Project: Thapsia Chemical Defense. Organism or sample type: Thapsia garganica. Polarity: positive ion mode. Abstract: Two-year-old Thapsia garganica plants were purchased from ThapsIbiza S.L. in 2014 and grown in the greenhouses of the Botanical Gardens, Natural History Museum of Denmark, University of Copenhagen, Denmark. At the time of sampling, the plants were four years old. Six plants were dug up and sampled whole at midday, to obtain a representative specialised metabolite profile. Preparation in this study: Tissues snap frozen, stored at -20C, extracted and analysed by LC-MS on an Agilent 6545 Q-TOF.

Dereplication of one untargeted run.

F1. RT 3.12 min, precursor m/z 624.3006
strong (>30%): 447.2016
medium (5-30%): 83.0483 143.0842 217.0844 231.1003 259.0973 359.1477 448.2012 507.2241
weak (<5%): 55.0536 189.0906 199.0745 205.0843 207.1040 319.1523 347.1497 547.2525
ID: Ion C31H46NO12+, likely [M+NH4]+ of C31H42O12; structure open. Class: Carboxylic acids and derivatives. (p = 0.97).
Assigned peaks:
  447.2016 C24H31O8+
  359.1477 C20H23O6+
  347.1497 C19H23O6+
  259.0973 C15H15O4+
  231.1003 C14H15O3+
  217.0844 C13H13O3+
  199.0745 C13H11O2+
  143.0842 C11H11+
  83.0483 C5H7O+
Possible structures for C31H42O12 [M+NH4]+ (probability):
  CC=C(C)C(=O)OC1C(C)=C2C(C1OC(=O)C(C)=CC)C(C)(OC(C)=O)CC(OC(=O)CCC)C1(O)C2OC(=O)C1(C)O 0.19
  CC=C(C)C(=O)OC1C(C)=C2C(C1OC(=O)C=C(C)C)C(C)(OC(C)=O)CC(OC(=O)CCC)C1(O)C2OC(=O)C1(C)O (in silico) 0.06
  none of these 0.75

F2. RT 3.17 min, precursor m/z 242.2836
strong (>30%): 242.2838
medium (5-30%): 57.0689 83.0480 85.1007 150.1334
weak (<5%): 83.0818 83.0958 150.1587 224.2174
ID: The ion is C16H36N+. Class: Organonitrogen compounds. (p = 1.00).
Assigned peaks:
  242.2838 C16H36N+ precursor
  85.1007 C6H13+
  57.0689 C4H9+

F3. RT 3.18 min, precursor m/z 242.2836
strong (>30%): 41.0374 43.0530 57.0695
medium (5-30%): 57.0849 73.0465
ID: The ion is C16H36N+. (p = 1.00).
Assigned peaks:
  57.0695 C4H9+
  43.0530 C3H7+
  41.0374 C3H5+

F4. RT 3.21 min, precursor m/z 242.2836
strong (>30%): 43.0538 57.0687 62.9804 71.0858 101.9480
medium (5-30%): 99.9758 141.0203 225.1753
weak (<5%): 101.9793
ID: The ion is C16H36N+. Class: Organonitrogen compounds. (p = 1.00).
Assigned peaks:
  71.0858 C5H11+
  57.0687 C4H9+
  43.0538 C3H7+

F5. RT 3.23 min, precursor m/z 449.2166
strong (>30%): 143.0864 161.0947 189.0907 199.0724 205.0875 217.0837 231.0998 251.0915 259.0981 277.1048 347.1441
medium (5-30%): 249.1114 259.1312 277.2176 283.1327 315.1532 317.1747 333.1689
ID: The ion is C24H33O8+. (p = 0.90).
Assigned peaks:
  333.1689 C19H25O5+
  317.1747 C19H25O4+
  283.1327 C18H19O3+
  277.1048 C15H17O5+
  259.1312 C16H19O3+
  251.0915 C13H15O5+
  249.1114 C14H17O4+
  231.0998 C14H15O3+
  217.0837 C13H13O3+
  189.0907 C12H13O2+
  161.0947 C11H13O+

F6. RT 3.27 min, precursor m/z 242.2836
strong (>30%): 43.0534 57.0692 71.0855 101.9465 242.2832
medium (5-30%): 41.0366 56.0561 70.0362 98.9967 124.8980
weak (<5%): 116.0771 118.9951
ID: The ion is C16H36N+. (p = 1.00).
Assigned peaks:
  242.2832 C16H36N+ precursor
  71.0855 C5H11+
  57.0692 C4H9+
  43.0534 C3H7+

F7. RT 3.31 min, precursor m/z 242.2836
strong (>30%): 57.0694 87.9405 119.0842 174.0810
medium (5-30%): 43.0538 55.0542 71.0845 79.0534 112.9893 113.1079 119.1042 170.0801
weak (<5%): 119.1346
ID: The ion is C16H36N+. Class: Organonitrogen compounds. (p = 1.00).
Assigned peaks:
  71.0845 C5H11+
  57.0694 C4H9+
  55.0542 C4H7+
  43.0538 C3H7+

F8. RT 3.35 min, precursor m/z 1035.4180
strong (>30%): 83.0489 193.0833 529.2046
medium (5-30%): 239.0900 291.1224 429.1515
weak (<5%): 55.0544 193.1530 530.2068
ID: The ion is C52H68NaO20+. Class: Benzodioxoles. (p = 0.93).
Assigned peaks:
  291.1224 C16H19O5+
  193.0833 C9H14NaO3+
  83.0489 C5H7O+

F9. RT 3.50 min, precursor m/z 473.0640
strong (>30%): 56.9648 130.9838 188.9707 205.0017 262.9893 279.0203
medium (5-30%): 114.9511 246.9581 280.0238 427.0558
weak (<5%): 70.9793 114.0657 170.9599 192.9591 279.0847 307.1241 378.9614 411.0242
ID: Not annotated.

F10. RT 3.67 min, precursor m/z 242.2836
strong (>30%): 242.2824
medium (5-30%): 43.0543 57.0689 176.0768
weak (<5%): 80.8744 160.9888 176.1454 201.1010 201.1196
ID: The ion is C16H36N+. Class: Organonitrogen compounds. (p = 1.00).
Assigned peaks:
  242.2824 C16H36N+ precursor
  57.0689 C4H9+
  43.0543 C3H7+

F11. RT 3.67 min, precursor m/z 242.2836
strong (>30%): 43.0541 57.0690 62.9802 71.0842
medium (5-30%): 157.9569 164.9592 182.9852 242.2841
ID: The ion is C16H36N+. (p = 1.00).
Assigned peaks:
  242.2841 C16H36N+ precursor
  71.0842 C5H11+
  57.0690 C4H9+
  43.0541 C3H7+

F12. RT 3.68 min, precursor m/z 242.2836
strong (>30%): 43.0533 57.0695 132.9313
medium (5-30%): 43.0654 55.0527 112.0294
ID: The ion is C16H36N+. Class: Organonitrogen compounds. (p = 1.00).
Assigned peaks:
  57.0695 C4H9+
  43.0533 C3H7+

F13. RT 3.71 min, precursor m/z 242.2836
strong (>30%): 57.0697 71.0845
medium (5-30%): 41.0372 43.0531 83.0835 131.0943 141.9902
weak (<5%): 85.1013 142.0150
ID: The ion is C16H36N+. Class: Organonitrogen compounds. (p = 1.00).
Assigned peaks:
  71.0845 C5H11+
  57.0697 C4H9+
  43.0531 C3H7+

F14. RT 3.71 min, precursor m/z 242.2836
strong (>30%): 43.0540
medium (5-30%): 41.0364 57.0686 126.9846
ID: The ion is C16H36N+. (p = 1.00).
Assigned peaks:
  57.0686 C4H9+
  43.0540 C3H7+

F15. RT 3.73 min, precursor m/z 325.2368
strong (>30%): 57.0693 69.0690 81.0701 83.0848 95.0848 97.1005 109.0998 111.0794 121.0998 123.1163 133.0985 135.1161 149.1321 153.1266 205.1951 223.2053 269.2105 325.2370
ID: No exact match. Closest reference: MG 16:1 ([M+H-H2O]+ 311.2581), shifted by +13.9793 (+O -H2). That gives C19H33O4+. The link is tentative.
Assigned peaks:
  325.2370 C19H33O4+ precursor
  153.1266 C10H17O+
  149.1321 C11H17+
  135.1161 C10H15+
  123.1163 C9H15+
  121.0998 C9H13+
  111.0794 C7H11O+
  109.0998 C8H13+
  97.1005 C7H13+
  95.0848 C7H11+
  83.0848 C6H11+
  81.0701 C6H9+
  69.0690 C5H9+
  57.0693 C4H9+

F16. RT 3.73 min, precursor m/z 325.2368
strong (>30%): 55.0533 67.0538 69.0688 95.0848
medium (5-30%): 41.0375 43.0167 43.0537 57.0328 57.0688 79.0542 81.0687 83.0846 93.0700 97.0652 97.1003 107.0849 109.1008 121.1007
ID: The ion is C19H33O4+. (p = 0.99).
Assigned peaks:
  121.1007 C9H13+
  109.1008 C8H13+
  107.0849 C8H11+
  97.1003 C7H13+
  97.0652 C6H9O+
  95.0848 C7H11+
  93.0700 C7H9+
  83.0846 C6H11+
  81.0687 C6H9+
  79.0542 C6H7+
  69.0688 C5H9+
  67.0538 C5H7+
  57.0688 C4H9+
  57.0328 C3H5O+
  55.0533 C4H7+
  43.0537 C3H7+
  43.0167 C2H3O+
  41.0375 C3H5+

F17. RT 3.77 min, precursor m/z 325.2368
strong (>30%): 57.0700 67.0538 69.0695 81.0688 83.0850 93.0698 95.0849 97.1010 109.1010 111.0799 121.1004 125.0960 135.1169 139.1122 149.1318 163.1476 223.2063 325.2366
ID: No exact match. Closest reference: MG 16:1 ([M+H-H2O]+ 311.2581), shifted by +13.9793 (+O -H2). That gives C19H33O4+. Most simply CH2 oxidized to a carbonyl, position undetermined. The link is tentative.
Assigned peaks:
  325.2366 C19H33O4+ precursor
  163.1476 C12H19+
  149.1318 C11H17+
  139.1122 C9H15O+
  135.1169 C10H15+
  125.0960 C8H13O+
  121.1004 C9H13+
  111.0799 C7H11O+
  109.1010 C8H13+
  97.1010 C7H13+
  95.0849 C7H11+
  93.0698 C7H9+
  83.0850 C6H11+
  81.0688 C6H9+
  69.0695 C5H9+
  67.0538 C5H7+
  57.0700 C4H9+

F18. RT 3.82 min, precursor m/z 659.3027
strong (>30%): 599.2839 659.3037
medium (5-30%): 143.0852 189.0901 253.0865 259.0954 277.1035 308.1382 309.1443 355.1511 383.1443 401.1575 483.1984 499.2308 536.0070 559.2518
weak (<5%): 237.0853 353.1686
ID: Ion C33H48NaO12+, likely [M+Na]+ of C33H48O12; structure open. Class: Carboxylic acids and derivatives. (p = 0.92).
Assigned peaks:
  659.3037 C33H48NaO12+ precursor
  483.1984 C25H32NaO8+
  383.1443 C20H24NaO6+
  309.1443 C18H22NaO3+
  277.1035 C13H18NaO5+
  259.0954 C15H15O4+
  253.0865 C16H13O3+
  189.0901 C12H13O2+
  143.0852 C11H11+
Possible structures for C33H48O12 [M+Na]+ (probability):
  CC=C(C)C(=O)OC1C(C)=C2C(C1OC(=O)CCCCCCC)C(C)(OC(C)=O)CC(OC(=O)CC)C1(O)C2OC(=O)C1(C)O 0.07
  CC=C(C)C(=O)OC1C(C)=C2C(C1OC(=O)CCCCC)C(C)(OC(C)=O)CC(OC(=O)C(C)CC)C1(O)C2OC(=O)C1(C)O (in silico) 0.07
  CC=C(C)C(=O)OC1C(C)=C2C(C1OC(=O)CCCCC)C(C)(OC(C)=O)CC(OC(=O)CCC)C1(O)C2OC2OCOC21C 0.04
  none of these 0.82

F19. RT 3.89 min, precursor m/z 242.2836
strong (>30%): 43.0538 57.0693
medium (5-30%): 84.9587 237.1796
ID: The ion is C16H36N+. (p = 0.99).
Assigned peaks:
  57.0693 C4H9+
  43.0538 C3H7+

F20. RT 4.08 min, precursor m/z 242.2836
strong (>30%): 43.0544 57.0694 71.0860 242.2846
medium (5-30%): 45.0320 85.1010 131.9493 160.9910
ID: The ion is C16H36N+. Class: Organonitrogen compounds. (p = 1.00).
Assigned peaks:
  242.2846 C16H36N+ precursor
  85.1010 C6H13+
  71.0860 C5H11+
  57.0694 C4H9+
  43.0544 C3H7+

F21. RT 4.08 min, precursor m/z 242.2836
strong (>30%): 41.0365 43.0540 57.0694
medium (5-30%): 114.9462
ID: The ion is C16H36N+. Class: Organonitrogen compounds. (p = 1.00).
Assigned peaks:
  57.0694 C4H9+
  43.0540 C3H7+

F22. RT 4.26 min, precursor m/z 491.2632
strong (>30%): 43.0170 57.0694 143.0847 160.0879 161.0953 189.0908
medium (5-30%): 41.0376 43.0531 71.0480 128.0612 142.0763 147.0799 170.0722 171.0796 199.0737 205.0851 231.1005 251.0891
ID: The ion is C27H39O8+. (p = 0.93).
Assigned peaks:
  251.0891 C13H15O5+
  231.1005 C14H15O3+
  205.0851 C12H13O3+
  199.0737 C13H11O2+
  189.0908 C12H13O2+
  171.0796 C12H11O+
  170.0722 C12H10O+•
  161.0953 C11H13O+
  160.0879 C11H12O+•
  147.0799 C10H11O+
  143.0847 C11H11+
  142.0763 C11H10+•
  128.0612 C10H8+•
  71.0480 C4H7O+
  57.0694 C4H9+
  43.0531 C3H7+
  43.0170 C2H3O+
  41.0376 C3H5+

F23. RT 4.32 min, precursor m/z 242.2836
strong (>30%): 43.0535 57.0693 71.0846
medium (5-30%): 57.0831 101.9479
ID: The ion is C16H36N+. Class: Organonitrogen compounds. (p = 1.00).
Assigned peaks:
  71.0846 C5H11+
  57.0693 C4H9+
  43.0535 C3H7+

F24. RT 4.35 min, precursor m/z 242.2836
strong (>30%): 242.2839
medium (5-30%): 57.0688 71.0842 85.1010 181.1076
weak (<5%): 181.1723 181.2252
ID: The ion is C16H36N+. Class: Organonitrogen compounds. (p = 1.00).
Assigned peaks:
  242.2839 C16H36N+ precursor
  85.1010 C6H13+
  71.0842 C5H11+
  57.0688 C4H9+

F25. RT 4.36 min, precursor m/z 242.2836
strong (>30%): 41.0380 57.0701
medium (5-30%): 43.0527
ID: The ion is C16H36N+. (p = 1.00).
Assigned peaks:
  57.0701 C4H9+
  41.0380 C3H5+

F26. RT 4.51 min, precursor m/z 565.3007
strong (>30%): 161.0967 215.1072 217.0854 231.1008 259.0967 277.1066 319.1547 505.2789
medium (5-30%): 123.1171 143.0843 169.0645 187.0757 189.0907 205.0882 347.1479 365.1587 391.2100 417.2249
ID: Ion C30H45O10+, likely [M+H]+ of C30H44O10; structure open. (p = 0.95).
Assigned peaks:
  505.2789 C28H41O8+ (loss of C2H4O2)
  417.2249 C24H33O6+
  391.2100 C22H31O6+
  365.1587 C19H25O7+
  347.1479 C19H23O6+
  319.1547 C18H23O5+
  277.1066 C15H17O5+
  259.0967 C15H15O4+
  231.1008 C14H15O3+
  217.0854 C13H13O3+
  215.1072 C14H15O2+
  189.0907 C12H13O2+
  187.0757 C12H11O2+
  169.0645 C12H9O+
  161.0967 C11H13O+
  143.0843 C11H11+
  123.1171 C9H15+

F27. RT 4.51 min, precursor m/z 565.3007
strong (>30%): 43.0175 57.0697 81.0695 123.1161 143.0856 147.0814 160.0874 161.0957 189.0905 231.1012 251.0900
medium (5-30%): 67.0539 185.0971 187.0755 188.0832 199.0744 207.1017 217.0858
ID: The ion is C30H45O10+. (p = 0.99).
Assigned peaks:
  251.0900 C13H15O5+
  231.1012 C14H15O3+
  217.0858 C13H13O3+
  207.1017 C12H15O3+
  199.0744 C13H11O2+
  189.0905 C12H13O2+
  188.0832 C12H12O2+•
  187.0755 C12H11O2+
  161.0957 C11H13O+
  160.0874 C11H12O+•
  143.0856 C11H11+
  123.1161 C9H15+
  81.0695 C6H9+
  67.0539 C5H7+
  57.0697 C4H9+
  43.0175 C2H3O+

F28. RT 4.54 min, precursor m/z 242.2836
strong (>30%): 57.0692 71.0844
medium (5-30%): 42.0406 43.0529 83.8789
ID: The ion is C16H36N+. Class: Organonitrogen compounds. (p = 1.00).
Assigned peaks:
  71.0844 C5H11+
  57.0692 C4H9+
  43.0529 C3H7+

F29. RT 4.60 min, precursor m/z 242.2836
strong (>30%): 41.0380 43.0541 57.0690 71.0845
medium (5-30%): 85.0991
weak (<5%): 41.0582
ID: The ion is C16H36N+. Class: Organonitrogen compounds. (p = 1.00).
Assigned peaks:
  71.0845 C5H11+
  57.0690 C4H9+
  43.0541 C3H7+
  41.0380 C3H5+
